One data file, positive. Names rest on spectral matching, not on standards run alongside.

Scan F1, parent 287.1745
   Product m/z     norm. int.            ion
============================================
      106.0861            100 C4H12NO2+ loss of C13H11N
      158.0267              5
      182.0961             31 C13H12N+ loss of C4H11NO2
      226.1221             14 C15H16NO+ loss of C2H7NO
      287.1727             12 C17H23N2O2+ precursor
Annotation: C17H23N2O2+; most likely C17H22N2O2 as [M+H]+. No structure assigned. Elutes at 9.8 min.
Ranked candidates for C17H22N2O2 [M+H]+: CC(OCC[N+](C)(C)[O-])(c1ccccc1)c1ccccn1: 48% | none of these: 52%

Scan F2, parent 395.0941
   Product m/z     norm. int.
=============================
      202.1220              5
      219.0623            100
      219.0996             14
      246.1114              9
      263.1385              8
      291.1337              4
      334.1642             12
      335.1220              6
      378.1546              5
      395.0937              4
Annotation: Unassigned. Elutes at 9.7 min.

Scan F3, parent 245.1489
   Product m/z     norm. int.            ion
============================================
       81.0698             13
       83.0602              8 C4H7N2+ loss of C7H14O4
       84.0443             15 C4H6NO+ loss of C7H15NO3
      101.0708              9 C4H9N2O+ loss of C7H12O3
      116.1067             14 C6H14NO+ from *NC(=O)CCCCC
      129.0656             44 C5H9N2O2+ loss of C6H12O2
      130.0497            100 C5H8NO3+ from *C(CCC(N)=O)C(=O)O
      147.0762             54 C5H11N2O3+ from *NC(CCC(N)=O)C(=O)O
      204.0629             14
      245.1492              8 C11H21N2O4+ precursor
Annotation: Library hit: CCCCCC(=O)NC(CCC(N)=O)C(=O)O; C11H20N2O4; [M+H]+. Elutes at 9.6 min.

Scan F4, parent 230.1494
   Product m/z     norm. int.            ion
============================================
       60.0446              3
       81.0698              3
       90.0549             10 C3H8NO2+ loss of C7H12N2O
      114.0660              3
      132.0766            100 C4H10N3O2+ loss of C6H10O
      230.1496             35 C10H20N3O3+ precursor
Annotation: C10H20N3O3+; most likely C10H19N3O3 as [M+H]+. No structure assigned. Elutes at 9.6 min.

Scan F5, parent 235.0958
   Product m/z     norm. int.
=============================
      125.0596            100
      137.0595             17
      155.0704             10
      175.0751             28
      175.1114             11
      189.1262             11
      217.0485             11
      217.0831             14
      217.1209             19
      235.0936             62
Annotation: Not annotated. Elutes at 9.8 min.

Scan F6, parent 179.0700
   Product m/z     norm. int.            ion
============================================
       55.0545              4
       69.0335             12 C4H5O+ loss of C6H6O2
       83.0490             10 C5H7O+ loss of C5H4O2
      111.0439            100 C6H7O2+ loss of C4H4O
      119.0853              4
      133.0756             17
      133.1008              4
      161.0709              3
      179.0692             16 C10H11O3+ precursor
Annotation: The ion is C10H11O3+. Elutes at 9.8 min.

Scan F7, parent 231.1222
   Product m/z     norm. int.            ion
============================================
       57.0337             12 C3H5O+ loss of C8H14O4
       83.0854             72 C6H11+ loss of C5H8O5
      111.0803             61 C7H11O+ loss of C4H8O4
      129.0908             16 C7H13O2+ loss of C4H6O3
      139.0751             12 C8H11O2+ loss of C3H8O3
      157.0857             39 C8H13O3+ loss of C3H6O2
      175.0963            100 C8H15O4+ loss of C3H4O
      203.0697             41
      213.0899             30
      231.1220             69 C11H19O5+ precursor
Annotation: The ion is C11H19O5+. Elutes at 9.7 min.
Ranked candidates for C11H18O5 [M+H]+: 8-(oxiran-2-ylmethoxy)-8-oxooctanoic acid, O=C(O)CCCCCCC(=O)OCC1CO1: 26% | none of these: 74%

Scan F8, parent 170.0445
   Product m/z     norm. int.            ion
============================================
       68.0495             25 C4H6N+ loss of C3H2O4
       84.0443             26 C4H6NO+ loss of C3H2O3
       95.0126              3 C5H3O2+ loss of C2H5NO2
       96.0442              7 C5H6NO+ loss of C2H2O3
      114.0548             31 C5H8NO2+ loss of C2O2
      124.0392             11 C6H6NO2+ loss of CH2O2
      126.0913              1
      128.9506              5
      146.9612              4
      170.0446            100 C7H8NO4+ precursor
Annotation: The ion is C7H8NO4+. Elutes at 9.7 min.

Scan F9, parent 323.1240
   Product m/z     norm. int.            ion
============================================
       70.0287             10      C3H4NO+
       88.0391             10     C3H6NO2+
      120.0806            100      C8H10N+
      130.0497              8 C5H8NO3+ loss of C10H11NO3
      158.0449             20 C6H8NO4+ loss of C9H11NO2
      166.0861             62 C9H12NO2+ loss of C6H7NO4
      184.1413              5
      235.1072             10 C12H15N2O3+ loss of C3H4O3
      259.1084             10
      281.1125              7 C13H17N2O5+ loss of C2H2O
Annotation: C15H19N2O6+; most likely C15H18N2O6 as [M+H]+. No structure assigned. Elutes at 9.7 min.
Ranked candidates for C15H18N2O6 [M+H]+: CC(=O)NC(CC(=O)O)C(=O)NC(Cc1ccccc1)C(=O)O (in silico): 21% | none of these: 79%

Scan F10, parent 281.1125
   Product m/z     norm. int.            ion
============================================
       84.0443             33 C4H6NO+ loss of C9H11NO4
      107.0490             33 C7H7O+ loss of C6H10N2O4
      110.0712              4
      114.0548              6 C5H8NO2+ loss of C8H9NO3
      130.0497              9 C5H8NO3+ loss of C8H9NO2
      142.0497             11 C6H8NO3+ loss of C7H9NO2
      152.0703             10 C8H10NO2+ loss of C5H7NO3
      170.0445            100 C7H8NO4+ loss of C6H9NO
      236.0913              6 C12H14NO4+ loss of CH3NO
      264.0862              5 C13H14NO5+ loss of NH3
Annotation: C13H17N2O5+; most likely C13H16N2O5 as [M+H]+. No structure assigned. Likely class: Carboxylic acids and derivatives. Elutes at 9.7 min.
Ranked candidates for C13H16N2O5 [M+H]+: 5-amino-5-oxo-2-[(2-phenoxyacetyl)amino]pentanoic acid, NC(=O)CCC(NC(=O)COc1ccccc1)C(=O)O (in silico): 22% | none of these: 78%

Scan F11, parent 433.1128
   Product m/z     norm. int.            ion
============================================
      123.0438             10      C7H7O2+
      163.0387             10      C9H7O3+
      257.0800            100 C15H13O4+ loss of C6H8O6
Annotation: The ion is C21H21O10+. Elutes at 9.7 min.

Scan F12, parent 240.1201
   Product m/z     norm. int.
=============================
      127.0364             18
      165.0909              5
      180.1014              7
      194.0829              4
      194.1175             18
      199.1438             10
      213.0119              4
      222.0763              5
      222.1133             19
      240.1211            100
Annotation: Not annotated. Elutes at 9.6 min.

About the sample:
Organism: Homo sapiens
Preparation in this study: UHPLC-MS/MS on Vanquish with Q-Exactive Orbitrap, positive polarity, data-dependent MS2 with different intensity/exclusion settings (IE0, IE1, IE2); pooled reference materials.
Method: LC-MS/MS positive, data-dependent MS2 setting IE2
Material: urine
Treatment: smokers
Study: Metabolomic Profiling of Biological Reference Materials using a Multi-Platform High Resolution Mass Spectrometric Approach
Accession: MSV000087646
